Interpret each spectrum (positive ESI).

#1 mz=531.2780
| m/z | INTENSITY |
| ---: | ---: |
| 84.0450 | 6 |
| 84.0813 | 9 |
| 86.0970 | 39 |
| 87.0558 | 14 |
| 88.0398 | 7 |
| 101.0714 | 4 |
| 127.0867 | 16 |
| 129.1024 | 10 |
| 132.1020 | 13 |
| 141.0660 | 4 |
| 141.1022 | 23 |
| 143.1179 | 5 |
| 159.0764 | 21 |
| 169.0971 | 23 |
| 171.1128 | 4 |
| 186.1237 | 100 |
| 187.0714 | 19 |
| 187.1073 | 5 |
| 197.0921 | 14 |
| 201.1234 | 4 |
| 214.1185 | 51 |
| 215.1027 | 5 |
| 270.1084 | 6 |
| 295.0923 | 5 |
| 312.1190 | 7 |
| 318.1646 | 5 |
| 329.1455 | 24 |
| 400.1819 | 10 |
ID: Likely formula C22H38N6O9 ([M+H]+, ion C22H39N6O9+). Estimated probability 0.96. Observed at 199 s.
Peak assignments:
  84.0450 C4H6NO+
  84.0813 C5H10N+
  86.0970 C5H12N+
  87.0558 C3H7N2O+
  88.0398 C3H6NO2+
  101.0714 C4H9N2O+
  127.0867 C6H11N2O+
  132.1020 C6H14NO2+
  141.0660 C6H9N2O2+
  141.1022 C7H13N2O+
  143.1179 C7H15N2O+
  159.0764 C6H11N2O3+
  169.0971 C8H13N2O2+
  171.1128 C8H15N2O2+
  186.1237 C8H16N3O2+
  187.0714 C7H11N2O4+
  187.1073 C8H15N2O3+
  197.0921 C9H13N2O3+
  201.1234 C9H17N2O3+
  214.1185 C9H16N3O3+
  215.1027 C9H15N2O4+
  270.1084 C11H16N3O5+
  295.0923 C13H15N2O6+
  312.1190 C13H18N3O6+
  329.1455 C13H21N4O6+
  400.1819 C16H26N5O7+

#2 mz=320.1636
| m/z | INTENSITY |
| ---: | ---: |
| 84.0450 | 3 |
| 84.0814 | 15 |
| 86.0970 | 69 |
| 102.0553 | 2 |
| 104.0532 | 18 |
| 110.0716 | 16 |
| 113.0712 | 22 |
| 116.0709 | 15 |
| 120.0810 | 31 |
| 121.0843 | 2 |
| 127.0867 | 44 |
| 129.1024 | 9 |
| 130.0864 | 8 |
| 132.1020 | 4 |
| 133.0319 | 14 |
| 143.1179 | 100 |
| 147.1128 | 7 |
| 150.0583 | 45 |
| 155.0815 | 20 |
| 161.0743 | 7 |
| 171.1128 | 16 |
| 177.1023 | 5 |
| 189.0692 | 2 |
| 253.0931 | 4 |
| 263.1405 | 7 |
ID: Likely formula C13H25N3O4S ([M+H]+, ion C13H26N3O4S+). Estimated probability 0.98. Observed at 199 s.
Peak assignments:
  84.0814 C5H10N+
  86.0970 C5H12N+
  104.0532 C4H10NS+
  110.0716 C5H8N3+
  113.0712 C5H9N2O+
  116.0709 C5H10NO2+
  127.0867 C6H11N2O+
  130.0864 C6H12NO2+
  133.0319 C5H9O2S+
  143.1179 C7H15N2O+
  147.1128 C6H15N2O2+
  150.0583 C5H12NO2S+
  155.0815 C7H11N2O2+
  161.0743 C6H13N2OS+
  171.1128 C8H15N2O2+
  177.1023 C10H13N2O+
Candidates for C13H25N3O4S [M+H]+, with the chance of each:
  Gly-Leu-Met, CSCCC(NC(=O)C(CC(C)C)NC(=O)CN)C(=O)O: 0.21
  Gly-Ile-Met, CCC(C)C(NC(=O)CN)C(=O)NC(CCSC)C(=O)O: 0.04
  something else: 0.75

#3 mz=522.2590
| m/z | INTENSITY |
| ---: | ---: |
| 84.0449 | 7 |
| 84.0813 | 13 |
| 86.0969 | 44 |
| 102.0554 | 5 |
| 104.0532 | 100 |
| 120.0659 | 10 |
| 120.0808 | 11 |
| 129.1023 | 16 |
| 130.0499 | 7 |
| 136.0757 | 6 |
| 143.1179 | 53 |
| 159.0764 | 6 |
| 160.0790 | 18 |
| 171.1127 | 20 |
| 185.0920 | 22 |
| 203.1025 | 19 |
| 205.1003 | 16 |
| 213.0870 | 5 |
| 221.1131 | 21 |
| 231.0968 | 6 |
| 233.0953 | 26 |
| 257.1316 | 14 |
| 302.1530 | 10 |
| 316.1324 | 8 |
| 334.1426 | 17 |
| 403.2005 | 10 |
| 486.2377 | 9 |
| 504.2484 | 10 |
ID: Likely formula C21H39N5O8S ([M+H]+, ion C21H40N5O8S+). Likely class: Carboxylic acids and derivatives. Estimated probability 0.99. Observed at 200 s.
Peak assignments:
  84.0449 C4H6NO+
  84.0813 C5H10N+
  86.0969 C5H12N+
  102.0554 C4H8NO2+
  104.0532 C4H10NS+
  130.0499 C5H8NO3+
  136.0757 C8H10NO+
  143.1179 C7H15N2O+
  159.0764 C6H11N2O3+
  160.0790 C7H14NOS+
  171.1127 C8H15N2O2+
  185.0920 C8H13N2O3+
  203.1025 C8H15N2O4+
  205.1003 C8H17N2O2S+
  213.0870 C9H13N2O4+
  221.1131 C8H17N2O5+
  233.0953 C9H17N2O3S+
  257.1316 C12H21N2O2S+
  302.1530 C13H24N3O3S+
  316.1324 C13H22N3O4S+
  334.1426 C13H24N3O5S+
  403.2005 C17H31N4O5S+
  486.2377 C21H36N5O6S+ (loss of 2 H2O)
  504.2484 C21H38N5O7S+ (loss of H2O)

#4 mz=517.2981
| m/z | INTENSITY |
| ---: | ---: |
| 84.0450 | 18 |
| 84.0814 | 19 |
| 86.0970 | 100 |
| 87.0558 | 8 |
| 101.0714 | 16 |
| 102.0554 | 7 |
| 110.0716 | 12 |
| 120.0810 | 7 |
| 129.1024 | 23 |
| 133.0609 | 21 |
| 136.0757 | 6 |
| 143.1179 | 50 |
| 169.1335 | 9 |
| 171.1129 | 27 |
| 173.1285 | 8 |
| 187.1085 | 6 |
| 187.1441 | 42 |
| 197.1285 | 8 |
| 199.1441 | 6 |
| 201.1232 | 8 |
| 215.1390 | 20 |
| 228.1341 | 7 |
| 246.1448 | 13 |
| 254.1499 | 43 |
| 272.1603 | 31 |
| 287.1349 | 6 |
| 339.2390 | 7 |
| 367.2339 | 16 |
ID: Likely formula C22H40N6O8 ([M+H]+, ion C22H41N6O8+). Estimated probability 0.93. Observed at 201 s.
Peak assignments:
  84.0450 C4H6NO+
  84.0814 C5H10N+
  86.0970 C5H12N+
  87.0558 C3H7N2O+
  101.0714 C4H9N2O+
  102.0554 C4H8NO2+
  110.0716 C5H8N3+
  133.0609 C4H9N2O3+
  136.0757 C8H10NO+
  143.1179 C7H15N2O+
  169.1335 C9H17N2O+
  171.1129 C8H15N2O2+
  173.1285 C8H17N2O2+
  187.1085 C8H15N2O3+
  187.1441 C9H19N2O2+
  197.1285 C10H17N2O2+
  199.1441 C10H19N2O2+
  201.1232 C9H17N2O3+
  215.1390 C10H19N2O3+
  228.1341 C10H18N3O3+
  246.1448 C10H20N3O4+
  254.1499 C12H20N3O3+
  272.1603 C12H22N3O4+
  287.1349 C11H19N4O5+

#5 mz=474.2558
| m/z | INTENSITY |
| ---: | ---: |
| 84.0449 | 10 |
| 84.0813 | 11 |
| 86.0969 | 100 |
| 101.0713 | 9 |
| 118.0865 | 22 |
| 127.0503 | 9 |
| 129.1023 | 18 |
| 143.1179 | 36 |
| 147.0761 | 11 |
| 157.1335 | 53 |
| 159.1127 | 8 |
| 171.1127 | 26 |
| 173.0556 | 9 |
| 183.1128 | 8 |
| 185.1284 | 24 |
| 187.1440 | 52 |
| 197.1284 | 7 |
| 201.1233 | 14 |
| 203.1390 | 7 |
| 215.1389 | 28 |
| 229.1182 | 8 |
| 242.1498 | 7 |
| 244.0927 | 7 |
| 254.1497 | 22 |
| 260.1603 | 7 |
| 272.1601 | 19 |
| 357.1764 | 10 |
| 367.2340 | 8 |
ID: Likely formula C20H35N5O8 ([M+H]+, ion C20H36N5O8+). Estimated probability 0.93. Observed at 202 s.
Peak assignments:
  84.0449 C4H6NO+
  84.0813 C5H10N+
  86.0969 C5H12N+
  101.0713 C4H9N2O+
  118.0865 C5H12NO2+
  127.0503 C5H7N2O2+
  143.1179 C7H15N2O+
  147.0761 C5H11N2O3+
  157.1335 C8H17N2O+
  159.1127 C7H15N2O2+
  171.1127 C8H15N2O2+
  173.0556 C6H9N2O4+
  183.1128 C9H15N2O2+
  185.1284 C9H17N2O2+
  187.1440 C9H19N2O2+
  197.1284 C10H17N2O2+
  201.1233 C9H17N2O3+
  203.1390 C9H19N2O3+
  215.1389 C10H19N2O3+
  229.1182 C10H17N2O4+
  242.1498 C11H20N3O3+
  244.0927 C9H14N3O5+
  254.1497 C12H20N3O3+
  260.1603 C11H22N3O4+
  272.1601 C12H22N3O4+
  357.1764 C15H25N4O6+

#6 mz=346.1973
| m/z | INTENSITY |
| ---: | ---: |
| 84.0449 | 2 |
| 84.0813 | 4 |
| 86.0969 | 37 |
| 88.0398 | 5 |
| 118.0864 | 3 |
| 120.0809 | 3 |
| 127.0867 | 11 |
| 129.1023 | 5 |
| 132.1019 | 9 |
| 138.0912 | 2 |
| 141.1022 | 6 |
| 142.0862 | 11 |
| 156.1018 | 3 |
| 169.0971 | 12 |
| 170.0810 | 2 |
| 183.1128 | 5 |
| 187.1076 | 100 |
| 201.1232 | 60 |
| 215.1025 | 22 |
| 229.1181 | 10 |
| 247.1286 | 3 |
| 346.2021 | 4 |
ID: Likely formula C15H27N3O6 ([M+H]+, ion C15H28N3O6+). Estimated probability 1.00. Observed at 202 s.
Peak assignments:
  86.0969 C5H12N+
  88.0398 C3H6NO2+
  127.0867 C6H11N2O+
  132.1019 C6H14NO2+
  141.1022 C7H13N2O+
  142.0862 C7H12NO2+
  169.0971 C8H13N2O2+
  183.1128 C9H15N2O2+
  187.1076 C8H15N2O3+
  201.1232 C9H17N2O3+
  215.1025 C9H15N2O4+
  229.1181 C10H17N2O4+
Candidates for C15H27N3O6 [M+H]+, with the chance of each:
  Val-Asp-Ile, CCC(C)C(NC(=O)C(CC(=O)O)NC(=O)C(N)C(C)C)C(=O)O: 0.06
  Asp-Val-Ile, CCC(C)C(NC(=O)C(NC(=O)C(N)CC(=O)O)C(C)C)C(=O)O: 0.04
  Leu-Asp-Val, CC(C)CC(N)C(=O)NC(CC(=O)O)C(=O)NC(C(=O)O)C(C)C: 0.04
  Val-Asp-Leu, CC(C)CC(NC(=O)C(CC(=O)O)NC(=O)C(N)C(C)C)C(=O)O: 0.03
  Asp-Val-Leu, CC(C)CC(NC(=O)C(NC(=O)C(N)CC(=O)O)C(C)C)C(=O)O: 0.03
  something else: 0.80

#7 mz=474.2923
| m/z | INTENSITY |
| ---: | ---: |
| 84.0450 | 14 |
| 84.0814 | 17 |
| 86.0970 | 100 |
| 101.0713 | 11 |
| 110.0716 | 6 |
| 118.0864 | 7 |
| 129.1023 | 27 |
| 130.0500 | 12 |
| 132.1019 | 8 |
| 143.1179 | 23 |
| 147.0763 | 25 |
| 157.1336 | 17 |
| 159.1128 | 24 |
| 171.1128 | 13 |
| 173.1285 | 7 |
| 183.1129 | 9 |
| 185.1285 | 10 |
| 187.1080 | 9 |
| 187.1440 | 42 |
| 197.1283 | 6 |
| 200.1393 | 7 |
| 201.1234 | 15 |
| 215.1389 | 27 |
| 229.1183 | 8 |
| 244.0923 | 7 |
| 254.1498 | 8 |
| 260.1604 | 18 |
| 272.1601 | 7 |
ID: Likely formula C21H39N5O7 ([M+H]+, ion C21H40N5O7+). Estimated probability 0.91. Observed at 204 s.
Peak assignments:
  84.0450 C4H6NO+
  84.0814 C5H10N+
  86.0970 C5H12N+
  101.0713 C4H9N2O+
  110.0716 C5H8N3+
  118.0864 C5H12NO2+
  130.0500 C5H8NO3+
  132.1019 C6H14NO2+
  143.1179 C7H15N2O+
  147.0763 C5H11N2O3+
  157.1336 C8H17N2O+
  159.1128 C7H15N2O2+
  171.1128 C8H15N2O2+
  173.1285 C8H17N2O2+
  183.1129 C9H15N2O2+
  185.1285 C9H17N2O2+
  187.1080 C8H15N2O3+
  187.1440 C9H19N2O2+
  197.1283 C10H17N2O2+
  200.1393 C9H18N3O2+
  201.1234 C9H17N2O3+
  215.1389 C10H19N2O3+
  229.1183 C10H17N2O4+
  244.0923 C9H14N3O5+
  254.1498 C12H20N3O3+
  260.1604 C11H22N3O4+
  272.1601 C12H22N3O4+

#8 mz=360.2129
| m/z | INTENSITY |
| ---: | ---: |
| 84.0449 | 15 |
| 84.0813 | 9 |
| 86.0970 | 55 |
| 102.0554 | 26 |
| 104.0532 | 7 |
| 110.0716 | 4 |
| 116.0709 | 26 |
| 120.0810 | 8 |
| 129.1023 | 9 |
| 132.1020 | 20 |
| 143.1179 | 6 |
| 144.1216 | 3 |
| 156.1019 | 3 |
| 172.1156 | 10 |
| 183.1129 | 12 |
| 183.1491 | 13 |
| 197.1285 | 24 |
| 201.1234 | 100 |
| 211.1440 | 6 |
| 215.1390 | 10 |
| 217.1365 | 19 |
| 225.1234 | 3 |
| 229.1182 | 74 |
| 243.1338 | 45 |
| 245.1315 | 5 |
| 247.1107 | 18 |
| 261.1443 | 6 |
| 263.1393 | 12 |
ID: Likely formula C16H29N3O6 ([M+H]+, ion C16H30N3O6+). Estimated probability 0.99. Observed at 206 s.
Peak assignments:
  84.0449 C4H6NO+
  84.0813 C5H10N+
  86.0970 C5H12N+
  102.0554 C4H8NO2+
  110.0716 C5H8N3+
  116.0709 C5H10NO2+
  132.1020 C6H14NO2+
  143.1179 C7H15N2O+
  183.1129 C9H15N2O2+
  183.1491 C10H19N2O+
  197.1285 C10H17N2O2+
  201.1234 C9H17N2O3+
  211.1440 C11H19N2O2+
  215.1390 C10H19N2O3+
  229.1182 C10H17N2O4+
  243.1338 C11H19N2O4+
  261.1443 C11H21N2O5+ (loss of C5H9NO)
  263.1393 C14H19N2O3+ (loss of C2H11NO3)

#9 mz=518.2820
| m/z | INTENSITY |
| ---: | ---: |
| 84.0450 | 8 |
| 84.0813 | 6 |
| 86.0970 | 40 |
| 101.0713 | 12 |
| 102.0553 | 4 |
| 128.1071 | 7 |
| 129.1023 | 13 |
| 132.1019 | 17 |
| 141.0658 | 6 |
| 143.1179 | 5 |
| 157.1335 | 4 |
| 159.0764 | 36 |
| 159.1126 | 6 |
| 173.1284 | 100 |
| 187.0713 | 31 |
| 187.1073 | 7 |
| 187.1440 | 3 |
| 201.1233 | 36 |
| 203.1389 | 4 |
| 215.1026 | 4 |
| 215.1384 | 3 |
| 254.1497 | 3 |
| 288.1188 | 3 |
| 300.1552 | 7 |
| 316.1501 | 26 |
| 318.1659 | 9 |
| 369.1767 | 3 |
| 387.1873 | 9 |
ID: Likely formula C22H39N5O9 ([M+H]+, ion C22H40N5O9+). Estimated probability 0.97. Observed at 210 s.
Peak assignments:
  84.0450 C4H6NO+
  84.0813 C5H10N+
  86.0970 C5H12N+
  101.0713 C4H9N2O+
  128.1071 C7H14NO+
  132.1019 C6H14NO2+
  141.0658 C6H9N2O2+
  143.1179 C7H15N2O+
  157.1335 C8H17N2O+
  159.0764 C6H11N2O3+
  159.1126 C7H15N2O2+
  173.1284 C8H17N2O2+
  187.0713 C7H11N2O4+
  187.1073 C8H15N2O3+
  201.1233 C9H17N2O3+
  203.1389 C9H19N2O3+
  215.1026 C9H15N2O4+
  300.1552 C13H22N3O5+
  316.1501 C13H22N3O6+
  318.1659 C13H24N3O6+
  387.1873 C16H27N4O7+

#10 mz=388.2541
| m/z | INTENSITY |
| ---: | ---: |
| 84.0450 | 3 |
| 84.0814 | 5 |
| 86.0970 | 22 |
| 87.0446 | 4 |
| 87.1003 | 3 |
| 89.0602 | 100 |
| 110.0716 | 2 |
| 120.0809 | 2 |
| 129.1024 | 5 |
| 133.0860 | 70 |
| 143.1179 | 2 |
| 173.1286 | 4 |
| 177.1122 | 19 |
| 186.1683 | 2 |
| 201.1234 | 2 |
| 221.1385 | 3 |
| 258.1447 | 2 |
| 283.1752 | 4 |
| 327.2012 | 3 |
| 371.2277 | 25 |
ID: Ion formula C16H38NO9+; adduct and structure open. Likely class: Organooxygen compounds. Estimated probability 0.99. Observed at 211 s.
Peak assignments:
  87.0446 C4H7O2+
  89.0602 C4H9O2+
  133.0860 C6H13O3+
  177.1122 C8H17O4+
  371.2277 C16H35O9+ (loss of NH3)

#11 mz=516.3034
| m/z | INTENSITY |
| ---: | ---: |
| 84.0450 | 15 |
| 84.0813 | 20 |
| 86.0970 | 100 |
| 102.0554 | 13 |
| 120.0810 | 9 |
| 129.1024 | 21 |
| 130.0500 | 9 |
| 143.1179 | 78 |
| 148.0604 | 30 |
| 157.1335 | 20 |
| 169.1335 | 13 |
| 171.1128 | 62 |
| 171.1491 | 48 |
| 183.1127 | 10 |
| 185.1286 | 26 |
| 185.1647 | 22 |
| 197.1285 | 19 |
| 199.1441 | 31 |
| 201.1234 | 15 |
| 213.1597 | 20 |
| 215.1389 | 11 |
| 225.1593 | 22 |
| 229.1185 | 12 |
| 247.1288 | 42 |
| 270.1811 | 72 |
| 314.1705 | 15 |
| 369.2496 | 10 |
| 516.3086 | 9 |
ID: Likely formula C23H41N5O8 ([M+H]+, ion C23H42N5O8+). Estimated probability 0.94. Observed at 211 s.
Peak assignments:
  84.0450 C4H6NO+
  84.0813 C5H10N+
  86.0970 C5H12N+
  102.0554 C4H8NO2+
  130.0500 C5H8NO3+
  143.1179 C7H15N2O+
  148.0604 C5H10NO4+
  157.1335 C8H17N2O+
  169.1335 C9H17N2O+
  171.1128 C8H15N2O2+
  171.1491 C9H19N2O+
  183.1127 C9H15N2O2+
  185.1286 C9H17N2O2+
  185.1647 C10H21N2O+
  197.1285 C10H17N2O2+
  199.1441 C10H19N2O2+
  201.1234 C9H17N2O3+
  213.1597 C11H21N2O2+
  215.1389 C10H19N2O3+
  225.1593 C12H21N2O2+
  229.1185 C10H17N2O4+
  247.1288 C10H19N2O5+
  270.1811 C13H24N3O3+
  314.1705 C14H24N3O5+
  516.3086 C23H42N5O8+ (precursor)

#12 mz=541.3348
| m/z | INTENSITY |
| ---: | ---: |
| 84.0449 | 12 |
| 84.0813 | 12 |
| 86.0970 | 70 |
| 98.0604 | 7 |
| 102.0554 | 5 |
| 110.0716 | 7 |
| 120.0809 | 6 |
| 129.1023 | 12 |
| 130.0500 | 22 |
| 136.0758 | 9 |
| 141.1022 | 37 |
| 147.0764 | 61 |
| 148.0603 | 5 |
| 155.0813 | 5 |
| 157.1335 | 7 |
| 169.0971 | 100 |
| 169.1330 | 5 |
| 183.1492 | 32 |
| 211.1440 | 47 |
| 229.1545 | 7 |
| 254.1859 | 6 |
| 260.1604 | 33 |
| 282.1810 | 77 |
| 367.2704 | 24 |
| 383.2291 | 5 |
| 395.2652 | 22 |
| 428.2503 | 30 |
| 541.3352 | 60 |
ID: Likely formula C25H44N6O7 ([M+H]+, ion C25H45N6O7+). Estimated probability 0.97. Observed at 214 s.
Peak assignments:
  84.0449 C4H6NO+
  84.0813 C5H10N+
  86.0970 C5H12N+
  98.0604 C5H8NO+
  102.0554 C4H8NO2+
  110.0716 C5H8N3+
  130.0500 C5H8NO3+
  136.0758 C8H10NO+
  141.1022 C7H13N2O+
  147.0764 C5H11N2O3+
  148.0603 C5H10NO4+
  155.0813 C7H11N2O2+
  157.1335 C8H17N2O+
  169.0971 C8H13N2O2+
  169.1330 C9H17N2O+
  183.1492 C10H19N2O+
  211.1440 C11H19N2O2+
  229.1545 C11H21N2O3+
  254.1859 C13H24N3O2+
  260.1604 C11H22N3O4+
  282.1810 C14H24N3O3+
  383.2291 C18H31N4O5+
  395.2652 C20H35N4O4+
  428.2503 C19H34N5O6+
  541.3352 C25H45N6O7+ (precursor)

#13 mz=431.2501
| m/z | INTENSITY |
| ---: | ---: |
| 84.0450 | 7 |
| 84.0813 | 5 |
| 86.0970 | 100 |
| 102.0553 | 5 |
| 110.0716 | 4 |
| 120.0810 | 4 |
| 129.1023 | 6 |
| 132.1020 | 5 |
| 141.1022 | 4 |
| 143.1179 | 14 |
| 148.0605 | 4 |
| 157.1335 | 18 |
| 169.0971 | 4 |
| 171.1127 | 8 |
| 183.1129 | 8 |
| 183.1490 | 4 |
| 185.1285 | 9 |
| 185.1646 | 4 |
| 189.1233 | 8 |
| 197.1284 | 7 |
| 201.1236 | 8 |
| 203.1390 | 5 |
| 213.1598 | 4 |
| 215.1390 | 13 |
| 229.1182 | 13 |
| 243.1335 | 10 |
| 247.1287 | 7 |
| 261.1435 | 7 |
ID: Likely formula C19H34N4O7 ([M+H]+, ion C19H35N4O7+). Estimated probability 0.94. Observed at 214 s.
Peak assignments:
  84.0450 C4H6NO+
  84.0813 C5H10N+
  86.0970 C5H12N+
  102.0553 C4H8NO2+
  132.1020 C6H14NO2+
  141.1022 C7H13N2O+
  143.1179 C7H15N2O+
  148.0605 C5H10NO4+
  157.1335 C8H17N2O+
  169.0971 C8H13N2O2+
  171.1127 C8H15N2O2+
  183.1129 C9H15N2O2+
  183.1490 C10H19N2O+
  185.1285 C9H17N2O2+
  185.1646 C10H21N2O+
  189.1233 C8H17N2O3+
  197.1284 C10H17N2O2+
  201.1236 C9H17N2O3+
  203.1390 C9H19N2O3+
  215.1390 C10H19N2O3+
  229.1182 C10H17N2O4+
  243.1335 C11H19N2O4+
  247.1287 C10H19N2O5+

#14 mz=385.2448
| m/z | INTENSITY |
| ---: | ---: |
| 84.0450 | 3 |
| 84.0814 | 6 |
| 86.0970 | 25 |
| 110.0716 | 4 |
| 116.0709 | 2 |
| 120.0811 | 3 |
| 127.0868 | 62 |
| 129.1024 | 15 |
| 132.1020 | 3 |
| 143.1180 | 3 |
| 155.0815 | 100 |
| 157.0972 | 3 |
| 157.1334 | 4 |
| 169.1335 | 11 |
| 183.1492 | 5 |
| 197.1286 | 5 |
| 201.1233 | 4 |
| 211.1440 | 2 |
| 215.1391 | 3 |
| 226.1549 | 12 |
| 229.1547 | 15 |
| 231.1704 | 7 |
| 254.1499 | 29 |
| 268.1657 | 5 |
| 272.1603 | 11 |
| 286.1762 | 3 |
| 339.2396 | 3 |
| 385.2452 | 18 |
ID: Likely formula C18H32N4O5 ([M+H]+, ion C18H33N4O5+). Likely class: Polypeptides. Estimated probability 0.73. Observed at 216 s.
Peak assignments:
  84.0814 C5H10N+
  86.0970 C5H12N+
  110.0716 C5H8N3+
  127.0868 C6H11N2O+
  155.0815 C7H11N2O2+
  169.1335 C9H17N2O+
  183.1492 C10H19N2O+
  197.1286 C10H17N2O2+
  201.1233 C9H17N2O3+
  226.1549 C11H20N3O2+
  229.1547 C11H21N2O3+
  231.1704 C11H23N2O3+
  254.1499 C12H20N3O3+
  268.1657 C13H22N3O3+
  272.1603 C12H22N3O4+
  385.2452 C18H33N4O5+ (precursor)

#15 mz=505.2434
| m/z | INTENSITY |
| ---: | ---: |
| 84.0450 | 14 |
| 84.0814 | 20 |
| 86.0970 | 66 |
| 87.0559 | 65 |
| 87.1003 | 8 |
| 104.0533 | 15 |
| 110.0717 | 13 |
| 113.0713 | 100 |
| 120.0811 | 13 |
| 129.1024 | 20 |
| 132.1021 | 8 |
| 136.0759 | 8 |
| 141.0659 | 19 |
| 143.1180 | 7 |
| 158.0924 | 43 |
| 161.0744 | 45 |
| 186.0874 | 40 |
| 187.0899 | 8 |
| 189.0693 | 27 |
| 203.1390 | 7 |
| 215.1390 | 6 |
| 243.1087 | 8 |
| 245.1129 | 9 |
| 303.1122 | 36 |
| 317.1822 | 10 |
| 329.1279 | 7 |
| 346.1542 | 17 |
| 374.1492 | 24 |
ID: Likely formula C20H36N6O7S ([M+H]+, ion C20H37N6O7S+). Likely class: Carboxylic acids and derivatives. Estimated probability 0.99. Observed at 216 s.
Peak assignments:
  84.0450 C4H6NO+
  84.0814 C5H10N+
  86.0970 C5H12N+
  87.0559 C3H7N2O+
  104.0533 C4H10NS+
  110.0717 C5H8N3+
  113.0713 C5H9N2O+
  132.1021 C6H14NO2+
  136.0759 C8H10NO+
  141.0659 C6H9N2O2+
  143.1180 C7H15N2O+
  158.0924 C6H12N3O2+
  161.0744 C6H13N2OS+
  186.0874 C7H12N3O3+
  203.1390 C9H19N2O3+
  215.1390 C10H19N2O3+
  243.1087 C9H15N4O4+
  245.1129 C10H17N2O5+
  303.1122 C11H19N4O4S+
  317.1822 C13H25N4O5+
  329.1279 C13H21N4O4S+
  346.1542 C13H24N5O4S+
  374.1492 C14H24N5O5S+

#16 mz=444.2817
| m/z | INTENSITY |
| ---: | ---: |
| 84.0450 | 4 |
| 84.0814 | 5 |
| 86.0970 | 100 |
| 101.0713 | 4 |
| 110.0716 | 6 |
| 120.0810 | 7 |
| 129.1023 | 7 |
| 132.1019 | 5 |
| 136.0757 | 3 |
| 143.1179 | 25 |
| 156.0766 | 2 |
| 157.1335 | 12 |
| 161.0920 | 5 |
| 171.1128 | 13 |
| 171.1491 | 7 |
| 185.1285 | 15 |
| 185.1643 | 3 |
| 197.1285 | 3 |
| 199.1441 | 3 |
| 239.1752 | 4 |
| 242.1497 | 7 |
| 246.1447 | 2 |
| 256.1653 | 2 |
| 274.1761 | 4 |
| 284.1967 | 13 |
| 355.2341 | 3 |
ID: Likely formula C20H37N5O6 ([M+H]+, ion C20H38N5O6+). Estimated probability 0.91. Observed at 218 s.
Peak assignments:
  84.0814 C5H10N+
  86.0970 C5H12N+
  110.0716 C5H8N3+
  132.1019 C6H14NO2+
  143.1179 C7H15N2O+
  157.1335 C8H17N2O+
  161.0920 C6H13N2O3+
  171.1128 C8H15N2O2+
  171.1491 C9H19N2O+
  185.1285 C9H17N2O2+
  239.1752 C13H23N2O2+
  242.1497 C11H20N3O3+
  284.1967 C14H26N3O3+

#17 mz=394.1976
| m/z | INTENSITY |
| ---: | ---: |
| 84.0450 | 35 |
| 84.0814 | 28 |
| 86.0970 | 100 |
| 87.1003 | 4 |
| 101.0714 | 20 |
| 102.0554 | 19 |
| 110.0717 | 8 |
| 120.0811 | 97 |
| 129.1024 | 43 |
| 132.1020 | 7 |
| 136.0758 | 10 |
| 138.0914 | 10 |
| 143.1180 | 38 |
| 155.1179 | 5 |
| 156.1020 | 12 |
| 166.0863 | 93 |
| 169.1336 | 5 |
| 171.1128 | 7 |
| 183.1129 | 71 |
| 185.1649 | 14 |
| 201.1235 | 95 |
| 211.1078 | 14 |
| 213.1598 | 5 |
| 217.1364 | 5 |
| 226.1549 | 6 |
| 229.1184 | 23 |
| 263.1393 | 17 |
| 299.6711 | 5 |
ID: Tentative: Glu-Val-Phe (C19H27N3O6, [M+H]+), CC(C)C(NC(=O)C(N)CCC(=O)O)C(=O)NC(Cc1ccccc1)C(=O)O, or a close isomer. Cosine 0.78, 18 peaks. Observed at 220 s.
Peak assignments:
  84.0450 C4H6NO+
  84.0814 C5H10N+
  86.0970 C5H12N+
  102.0554 C4H8NO2+
  110.0717 C5H8N3+
  136.0758 C8H10NO+
  138.0914 C8H12NO+
  143.1180 C7H15N2O+
  155.1179 C8H15N2O+
  156.1020 C8H14NO2+
  166.0863 C9H12NO2+
  171.1128 C8H15N2O2+
  183.1129 C9H15N2O2+
  185.1649 C10H21N2O+
  201.1235 C9H17N2O3+
  211.1078 C10H15N2O3+
  229.1184 C10H17N2O4+

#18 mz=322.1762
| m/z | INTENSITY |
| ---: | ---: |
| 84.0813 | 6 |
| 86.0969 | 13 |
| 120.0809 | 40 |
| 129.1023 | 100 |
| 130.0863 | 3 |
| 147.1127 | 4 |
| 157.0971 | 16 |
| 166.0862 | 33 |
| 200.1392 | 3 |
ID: Likely formula C16H23N3O4 ([M+H]+, ion C16H24N3O4+). Estimated probability 0.99. Observed at 223 s.
Peak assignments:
  84.0813 C5H10N+
  86.0969 C5H12N+
  157.0971 C7H13N2O2+
  166.0862 C9H12NO2+

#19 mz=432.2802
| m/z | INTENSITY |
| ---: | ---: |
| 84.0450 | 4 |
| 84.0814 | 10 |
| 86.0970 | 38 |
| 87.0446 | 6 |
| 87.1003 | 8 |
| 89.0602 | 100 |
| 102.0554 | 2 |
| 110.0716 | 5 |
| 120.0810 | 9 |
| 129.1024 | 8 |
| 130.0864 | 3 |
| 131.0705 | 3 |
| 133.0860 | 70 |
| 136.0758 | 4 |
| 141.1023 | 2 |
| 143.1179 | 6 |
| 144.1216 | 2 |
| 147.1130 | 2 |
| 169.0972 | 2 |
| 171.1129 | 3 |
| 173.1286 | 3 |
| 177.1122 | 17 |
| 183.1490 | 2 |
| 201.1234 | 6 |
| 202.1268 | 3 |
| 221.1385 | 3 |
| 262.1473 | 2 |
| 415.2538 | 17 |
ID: Ion formula C18H42NO10+; adduct and structure open. Likely class: Organooxygen compounds. Estimated probability 1.00. Observed at 224 s.
Peak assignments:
  87.0446 C4H7O2+
  89.0602 C4H9O2+
  133.0860 C6H13O3+
  177.1122 C8H17O4+
  415.2538 C18H39O10+ (loss of NH3)

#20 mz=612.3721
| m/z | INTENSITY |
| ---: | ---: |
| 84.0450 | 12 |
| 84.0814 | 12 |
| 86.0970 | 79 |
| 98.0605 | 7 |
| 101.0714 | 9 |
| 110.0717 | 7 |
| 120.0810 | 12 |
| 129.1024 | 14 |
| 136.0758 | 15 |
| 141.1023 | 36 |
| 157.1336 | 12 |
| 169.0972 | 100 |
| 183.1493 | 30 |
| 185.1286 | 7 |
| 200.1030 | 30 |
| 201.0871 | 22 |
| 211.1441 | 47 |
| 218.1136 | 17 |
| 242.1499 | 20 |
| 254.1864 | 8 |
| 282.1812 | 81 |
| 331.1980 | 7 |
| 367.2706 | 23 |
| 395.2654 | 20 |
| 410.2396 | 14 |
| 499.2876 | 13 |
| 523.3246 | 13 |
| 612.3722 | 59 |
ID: Likely formula C28H49N7O8 ([M+H]+, ion C28H50N7O8+). Likely class: Polypeptides. Estimated probability 0.98. Observed at 237 s.
Peak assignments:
  84.0450 C4H6NO+
  84.0814 C5H10N+
  86.0970 C5H12N+
  98.0605 C5H8NO+
  101.0714 C4H9N2O+
  110.0717 C5H8N3+
  136.0758 C8H10NO+
  141.1023 C7H13N2O+
  157.1336 C8H17N2O+
  169.0972 C8H13N2O2+
  183.1493 C10H19N2O+
  185.1286 C9H17N2O2+
  200.1030 C8H14N3O3+
  201.0871 C8H13N2O4+
  211.1441 C11H19N2O2+
  218.1136 C8H16N3O4+
  242.1499 C11H20N3O3+
  254.1864 C13H24N3O2+
  282.1812 C14H24N3O3+
  331.1980 C14H27N4O5+
  410.2396 C19H32N5O5+
  499.2876 C22H39N6O7+
  523.3246 C25H43N6O6+ (loss of C3H7NO2)
  612.3722 C28H50N7O8+ (precursor)

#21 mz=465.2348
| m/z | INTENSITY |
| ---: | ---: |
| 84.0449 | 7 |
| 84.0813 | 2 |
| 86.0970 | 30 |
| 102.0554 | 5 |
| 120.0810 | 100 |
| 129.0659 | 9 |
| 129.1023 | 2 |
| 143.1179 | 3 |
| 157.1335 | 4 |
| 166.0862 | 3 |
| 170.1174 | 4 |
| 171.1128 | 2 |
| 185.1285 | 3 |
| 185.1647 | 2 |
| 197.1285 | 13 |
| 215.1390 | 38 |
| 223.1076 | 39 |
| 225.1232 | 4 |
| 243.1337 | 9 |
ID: Ion formula C22H33N4O7+; adduct and structure open. Estimated probability 0.95. Observed at 237 s.
Peak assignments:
  84.0449 C4H6NO+
  86.0970 C5H12N+
  102.0554 C4H8NO2+
  129.0659 C5H9N2O2+
  197.1285 C10H17N2O2+
  215.1390 C10H19N2O3+
  223.1076 C11H15N2O3+
  243.1337 C11H19N2O4+

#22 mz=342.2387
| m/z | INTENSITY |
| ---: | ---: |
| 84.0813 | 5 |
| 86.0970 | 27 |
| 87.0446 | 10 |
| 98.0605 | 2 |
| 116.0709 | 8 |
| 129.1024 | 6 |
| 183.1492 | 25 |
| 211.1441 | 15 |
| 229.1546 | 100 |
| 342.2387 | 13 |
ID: Level 3: C17H31N3O4 | [M+H]+ | diprotin A or isomer | CCC(C)C(N)C(=O)N1CCCC1C(=O)NC(C(=O)O)C(C)CC. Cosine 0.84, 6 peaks. Observed at 237 s.
Peak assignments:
  86.0970 C5H12N+
  98.0605 C5H8NO+
  183.1492 C10H19N2O+
  211.1441 C11H19N2O2+
  229.1546 C11H21N2O3+
  342.2387 C17H32N3O4+ (precursor)

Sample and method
Source given for the study: Lingulodinium
MS platform: Q Exactive
Study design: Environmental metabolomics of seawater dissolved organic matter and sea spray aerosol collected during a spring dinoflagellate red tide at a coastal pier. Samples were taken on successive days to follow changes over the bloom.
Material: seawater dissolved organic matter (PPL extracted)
Method: positive mode
Setting: coastal pier, red tide bloom
Dataset: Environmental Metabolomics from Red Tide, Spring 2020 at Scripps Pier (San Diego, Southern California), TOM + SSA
